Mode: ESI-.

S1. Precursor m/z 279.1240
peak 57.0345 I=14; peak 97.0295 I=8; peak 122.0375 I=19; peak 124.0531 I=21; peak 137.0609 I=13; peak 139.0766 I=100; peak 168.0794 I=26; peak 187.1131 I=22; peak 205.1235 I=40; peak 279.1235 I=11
Ion formula C15H19O5-; adduct and structure open. Confidence 1.00. Collision energy 27.5.
Peaks:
  m/z 57.0345 C3H5O-
  m/z 97.0295 C5H5O2-
  m/z 122.0375 C7H6O2-•
  m/z 124.0531 C7H8O2-•
  m/z 137.0609 C8H9O2-
  m/z 139.0766 C8H11O2-
  m/z 168.0794 C9H12O3-•
  m/z 187.1131 C13H15O- (loss of C2H4O4)
  m/z 205.1235 C13H17O2- (loss of C2H2O3)
  m/z 279.1235 precursor

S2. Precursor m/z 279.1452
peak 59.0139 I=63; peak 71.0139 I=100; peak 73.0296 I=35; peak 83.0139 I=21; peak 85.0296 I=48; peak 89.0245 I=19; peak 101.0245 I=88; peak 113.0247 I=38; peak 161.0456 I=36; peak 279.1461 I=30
Likely formula C12H24O7 ([M-H]-, ion C12H23O7-). Confidence 0.99. Collision energy 27.5.
Peaks:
  m/z 59.0139 C2H3O2-
  m/z 71.0139 C3H3O2-
  m/z 73.0296 C3H5O2-
  m/z 83.0139 C4H3O2-
  m/z 85.0296 C4H5O2-
  m/z 89.0245 C3H5O3-
  m/z 101.0245 C4H5O3-
  m/z 113.0247 C5H5O3-
  m/z 161.0456 C6H9O5-
  m/z 279.1461 precursor

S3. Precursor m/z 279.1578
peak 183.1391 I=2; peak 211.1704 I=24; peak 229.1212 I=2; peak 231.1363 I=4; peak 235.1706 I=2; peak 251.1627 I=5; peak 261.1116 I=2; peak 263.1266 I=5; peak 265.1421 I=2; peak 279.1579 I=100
Unassigned. Collision energy 27.5.

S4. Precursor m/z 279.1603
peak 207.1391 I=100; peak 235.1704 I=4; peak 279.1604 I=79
Likely formula C16H24O4 ([M-H]-, ion C16H23O4-). Confidence 0.94. Collision energy 27.5.
Peaks:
  m/z 207.1391 C13H19O2- (loss of C3H4O2)
  m/z 235.1704 C15H23O2- (loss of CO2)
  m/z 279.1604 precursor

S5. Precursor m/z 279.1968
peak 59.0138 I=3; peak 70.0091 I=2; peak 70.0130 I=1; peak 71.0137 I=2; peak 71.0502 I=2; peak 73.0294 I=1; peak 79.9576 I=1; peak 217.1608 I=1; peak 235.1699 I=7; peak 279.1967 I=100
Ion formula C17H27O3-; adduct and structure open. Confidence 0.99. Collision energy 27.5.
Peaks:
  m/z 59.0138 C2H3O2-
  m/z 71.0137 C3H3O2-
  m/z 71.0502 C4H7O-
  m/z 73.0294 C3H5O2-
  m/z 217.1608 C15H21O- (loss of C2H6O2)
  m/z 235.1699 C15H23O2- (loss of C2H4O)
  m/z 279.1967 precursor

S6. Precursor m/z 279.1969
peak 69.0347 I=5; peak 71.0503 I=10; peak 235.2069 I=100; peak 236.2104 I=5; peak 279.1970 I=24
Likely formula C17H28O3 ([M-H]-, ion C17H27O3-). Confidence 0.97. Collision energy 27.5.
Peaks:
  m/z 69.0347 C4H5O-
  m/z 71.0503 C4H7O-
  m/z 235.2069 C16H27O- (loss of CO2)
  m/z 279.1970 precursor

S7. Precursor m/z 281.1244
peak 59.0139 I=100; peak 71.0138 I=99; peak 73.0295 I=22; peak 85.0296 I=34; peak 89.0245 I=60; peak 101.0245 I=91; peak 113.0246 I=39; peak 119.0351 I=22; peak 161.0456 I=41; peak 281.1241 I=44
Ion formula C11H21O8-; adduct and structure open. Confidence 1.00. Collision energy 27.5.
Peaks:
  m/z 59.0139 C2H3O2-
  m/z 71.0138 C3H3O2-
  m/z 73.0295 C3H5O2-
  m/z 85.0296 C4H5O2-
  m/z 89.0245 C3H5O3-
  m/z 101.0245 C4H5O3-
  m/z 113.0246 C5H5O3-
  m/z 119.0351 C4H7O4-
  m/z 161.0456 C6H9O5-
  m/z 281.1241 precursor

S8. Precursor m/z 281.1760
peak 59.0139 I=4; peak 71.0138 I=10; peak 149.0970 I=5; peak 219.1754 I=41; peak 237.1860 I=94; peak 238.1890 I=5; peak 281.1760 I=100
Likely formula C16H26O4 ([M-H]-, ion C16H25O4-). Confidence 0.95. Collision energy 27.5.
Peaks:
  m/z 59.0139 C2H3O2-
  m/z 71.0138 C3H3O2-
  m/z 149.0970 C10H13O-
  m/z 219.1754 C15H23O- (loss of CH2O3)
  m/z 237.1860 C15H25O2- (loss of CO2)
  m/z 281.1760 precursor

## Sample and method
Species named by the depositors: Ilex latifolia
MS platform: Q Exactive
Data set: Reference metabolome of Ilex latifolia, several tissues, redundant spectra removed
